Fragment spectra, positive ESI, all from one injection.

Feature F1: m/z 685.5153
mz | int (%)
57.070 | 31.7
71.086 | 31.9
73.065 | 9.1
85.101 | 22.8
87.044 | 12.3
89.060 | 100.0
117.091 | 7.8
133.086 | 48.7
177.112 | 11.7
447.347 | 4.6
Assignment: Composition C39H74O7P+; not identified further. This ion alone may not settle the call. (p = 0.90). RT = 4.7 min.
Peaks:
- 57.070 C4H9+
- 71.086 C5H11+
- 73.065 C4H9O+
- 85.101 C6H13+
- 87.044 C4H7O2+
- 117.091 C6H13O2+
- 447.347 C28H47O4+

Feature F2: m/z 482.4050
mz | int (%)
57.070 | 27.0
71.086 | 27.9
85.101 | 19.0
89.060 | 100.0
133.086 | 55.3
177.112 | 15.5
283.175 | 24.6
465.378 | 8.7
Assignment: Likely formula C25H52O7 ([M+NH4]+, ion C25H56NO7+). Class: Organooxygen compounds. (p = 1.00). RT = 4.8 min.
Peaks:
- 57.070 C4H9+
- 71.086 C5H11+
- 85.101 C6H13+
- 283.175 C12H27O7+
- 465.378 C25H53O7+ (loss of NH3)
Ranked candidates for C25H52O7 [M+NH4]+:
- CCCCCCCCCCCCCOCCOCCOCCOCCOCCOCCO: 30%
- CC(C)CCCCCCCCCCOCCOCCOCCOCCOCCOCCO: 11%
- not listed: 59%

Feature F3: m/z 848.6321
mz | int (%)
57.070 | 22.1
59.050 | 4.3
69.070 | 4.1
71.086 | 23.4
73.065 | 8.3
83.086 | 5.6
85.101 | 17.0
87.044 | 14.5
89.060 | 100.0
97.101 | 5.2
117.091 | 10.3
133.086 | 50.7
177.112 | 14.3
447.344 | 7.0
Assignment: Likely formula C42H86O15 ([M+NH4]+, ion C42H90NO15+). Class: Organooxygen compounds. (p = 0.96). RT = 5.0 min.
Peaks:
- 57.070 C4H9+
- 59.050 C3H7O+
- 69.070 C5H9+
- 71.086 C5H11+
- 73.065 C4H9O+
- 83.086 C6H11+
- 85.101 C6H13+
- 87.044 C4H7O2+
- 89.060 C4H9O2+
- 97.101 C7H13+
- 117.091 C6H13O2+
- 133.086 C6H13O3+
- 177.112 C8H17O4+
Ranked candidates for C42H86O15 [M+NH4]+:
- CCCCCCCCCCCCCCOCCOCCOCCOCCOCCOCCOCCOCCOCCOCCOCCOCCOCCOCCO: 30%
- not listed: 70%

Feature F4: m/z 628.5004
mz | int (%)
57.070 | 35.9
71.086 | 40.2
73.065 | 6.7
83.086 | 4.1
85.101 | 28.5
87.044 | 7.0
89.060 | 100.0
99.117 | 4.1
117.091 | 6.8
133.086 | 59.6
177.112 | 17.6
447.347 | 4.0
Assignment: Level 3: related to the [M+NH4]+ ion of Polidocanol, CCCCCCCCCCCCOCCOCCOCCOCCOCCOCCOCCOCCOCCO, with +C2H4 (+28.0313 Da). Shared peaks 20, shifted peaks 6. So [M+NH4]+ of C32H66O10. Suggests C2H4 more (chain two carbons longer, or two methyls). RT = 4.9 min.
Peaks:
- 57.070 C4H9+
- 71.086 C5H11+
- 73.065 C4H9O+
- 83.086 C6H11+
- 85.101 C6H13+
- 87.044 C4H7O2+
- 89.060 C4H9O2+
- 99.117 C7H15+
- 117.091 C6H13O2+
- 133.086 C6H13O3+
- 177.112 C8H17O4+

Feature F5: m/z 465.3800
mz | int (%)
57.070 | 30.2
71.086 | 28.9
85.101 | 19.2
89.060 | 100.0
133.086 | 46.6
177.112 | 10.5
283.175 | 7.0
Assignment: Likely formula C25H52O7 ([M+H]+, ion C25H53O7+). Class: Organooxygen compounds. (p = 0.97). RT = 4.8 min.
Peaks:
- 57.070 C4H9+
- 71.086 C5H11+
- 85.101 C6H13+
- 283.175 C12H27O7+
Ranked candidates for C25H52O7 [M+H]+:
- CCCCCCCCCCCCCOCCOCCOCCOCCOCCOCCO: 30%
- CC(C)CCCCCCCCCCOCCOCCOCCOCCOCCOCCO: 12%
- not listed: 58%

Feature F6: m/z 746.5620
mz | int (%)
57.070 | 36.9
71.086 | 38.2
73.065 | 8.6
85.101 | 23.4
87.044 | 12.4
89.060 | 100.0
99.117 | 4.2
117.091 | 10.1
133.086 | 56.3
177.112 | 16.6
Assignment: Likely formula C37H76O13 ([M+NH4]+, ion C37H80NO13+). Class: Organooxygen compounds. (p = 0.98). RT = 4.7 min.
Peaks:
- 57.070 C4H9+
- 71.086 C5H11+
- 73.065 C4H9O+
- 85.101 C6H13+
- 87.044 C4H7O2+
- 89.060 C4H9O2+
- 99.117 C7H15+
- 117.091 C6H13O2+
- 133.086 C6H13O3+
- 177.112 C8H17O4+
Ranked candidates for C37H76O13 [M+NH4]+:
- CCCCCCCCCCCCCOCCOCCOCCOCCOCCOCCOCCOCCOCCOCCOCCOCCO: 30%
- CC(C)CCCCCCCCCCOCCOCCOCCOCCOCCOCCOCCOCCOCCOCCOCCOCCO: 6%
- not listed: 64%

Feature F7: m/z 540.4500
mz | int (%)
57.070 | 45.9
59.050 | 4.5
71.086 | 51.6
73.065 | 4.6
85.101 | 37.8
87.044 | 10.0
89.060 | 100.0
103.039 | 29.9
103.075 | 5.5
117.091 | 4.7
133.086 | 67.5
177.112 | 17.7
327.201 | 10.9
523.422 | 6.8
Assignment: Likely formula C28H58O8 ([M+NH4]+, ion C28H62NO8+). Class: Organooxygen compounds. (p = 0.99). RT = 4.8 min.
Peaks:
- 57.070 C4H9+
- 59.050 C3H7O+
- 71.086 C5H11+
- 73.065 C4H9O+
- 85.101 C6H13+
- 87.044 C4H7O2+
- 103.039 C4H7O3+
- 103.075 C5H11O2+
- 117.091 C6H13O2+
- 327.201 C14H31O8+
- 523.422 C28H59O8+ (loss of NH3)
Ranked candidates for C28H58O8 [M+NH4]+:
- CCCCCCCCCCCCCCOCCOCCOCCOCCOCCOCCOCCO: 48%
- not listed: 52%

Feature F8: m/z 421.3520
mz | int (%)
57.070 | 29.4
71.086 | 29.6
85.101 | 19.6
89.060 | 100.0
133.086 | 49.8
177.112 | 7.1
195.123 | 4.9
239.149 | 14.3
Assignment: Likely formula C23H48O6 ([M+H]+, ion C23H49O6+). Class: Organooxygen compounds. (p = 0.99). RT = 4.8 min.
Peaks:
- 57.070 C4H9+
- 71.086 C5H11+
- 85.101 C6H13+
- 195.123 C8H19O5+
- 239.149 C10H23O6+
Ranked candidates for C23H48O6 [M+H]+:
- 2-[2-[2-[2-(2-tridecoxyethoxy)ethoxy]ethoxy]ethoxy]ethanol, CCCCCCCCCCCCCOCCOCCOCCOCCOCCO: 48%
- not listed: 52%

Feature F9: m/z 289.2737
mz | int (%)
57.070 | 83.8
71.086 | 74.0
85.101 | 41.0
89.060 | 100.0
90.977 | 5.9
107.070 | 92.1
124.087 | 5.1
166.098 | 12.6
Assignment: Likely formula C17H36O3 ([M+H]+, ion C17H37O3+). Class: Organooxygen compounds. (p = 1.00). RT = 4.9 min.
Peaks:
- 57.070 C4H9+
- 71.086 C5H11+
- 85.101 C6H13+
- 107.070 C4H11O3+
Ranked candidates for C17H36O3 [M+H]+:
- 2-(2-tridecoxyethoxy)ethanol, CCCCCCCCCCCCCOCCOCCO: 27%
- not listed: 73%

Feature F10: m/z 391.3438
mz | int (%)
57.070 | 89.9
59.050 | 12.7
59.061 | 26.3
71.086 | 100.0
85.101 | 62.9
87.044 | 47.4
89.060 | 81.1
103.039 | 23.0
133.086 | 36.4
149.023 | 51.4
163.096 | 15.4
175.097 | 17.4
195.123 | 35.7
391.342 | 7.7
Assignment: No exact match. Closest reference: 3,6,9,12-Tetraoxatetracosan-1-ol, CCCCCCCCCCCCOCCOCCOCCOCCO ([M+H]+ 363.3105), shifted by +28.0313 (+C2H4). (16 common, 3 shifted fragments) That gives C22H46O5 ([M+H]+). The formula is firmer than the structure. RT = 4.8 min.
Peaks:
- 57.070 C4H9+
- 71.086 C5H11+
- 85.101 C6H13+
- 87.044 C4H7O2+
- 195.123 C8H19O5+
- 391.342 C22H47O5+ (precursor)

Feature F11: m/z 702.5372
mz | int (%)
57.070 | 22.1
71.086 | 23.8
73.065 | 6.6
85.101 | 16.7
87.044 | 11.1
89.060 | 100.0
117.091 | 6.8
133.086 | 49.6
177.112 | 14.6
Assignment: Likely formula C35H72O12 ([M+NH4]+, ion C35H76NO12+). Class: Organooxygen compounds. (p = 0.96). RT = 4.8 min.
Peaks:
- 57.070 C4H9+
- 71.086 C5H11+
- 73.065 C4H9O+
- 85.101 C6H13+
- 87.044 C4H7O2+
- 89.060 C4H9O2+
- 117.091 C6H13O2+
- 133.086 C6H13O3+
- 177.112 C8H17O4+
Ranked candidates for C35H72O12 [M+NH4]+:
- CCCCCCCCCCCCCOCCOCCOCCOCCOCCOCCOCCOCCOCCOCCOCCO: 30%
- CC(C)CCCCCCCCCCOCCOCCOCCOCCOCCOCCOCCOCCOCCOCCOCCO: 8%
- not listed: 62%

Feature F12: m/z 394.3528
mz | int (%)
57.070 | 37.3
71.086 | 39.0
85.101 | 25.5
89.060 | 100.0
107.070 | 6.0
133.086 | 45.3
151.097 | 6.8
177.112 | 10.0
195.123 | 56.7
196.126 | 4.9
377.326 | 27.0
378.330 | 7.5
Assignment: Likely formula C21H44O5 ([M+NH4]+, ion C21H48NO5+). Class: Organooxygen compounds. (p = 0.99). RT = 4.8 min.
Peaks:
- 57.070 C4H9+
- 71.086 C5H11+
- 85.101 C6H13+
- 107.070 C4H11O3+
- 151.097 C6H15O4+
- 195.123 C8H19O5+
- 377.326 C21H45O5+ (loss of NH3)
Ranked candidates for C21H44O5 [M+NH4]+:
- 2-[2-[2-(2-tridecoxyethoxy)ethoxy]ethoxy]ethanol, CCCCCCCCCCCCCOCCOCCOCCOCCO: 30%
- 2-[2-[2-[2-(11-methyldodecoxy)ethoxy]ethoxy]ethoxy]ethanol, CC(C)CCCCCCCCCCOCCOCCOCCOCCO: 5%
- not listed: 65%

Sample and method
Source: Homo sapiens
MS platform: Q Exactive
Sample metadata: method: C18 reverse phase, positive ESI, Q Exactive; extract: ethanol-water (9:1); material: arm skin swab; time: day 3
Keywords: SEED, untargeted metabolomics, fecal
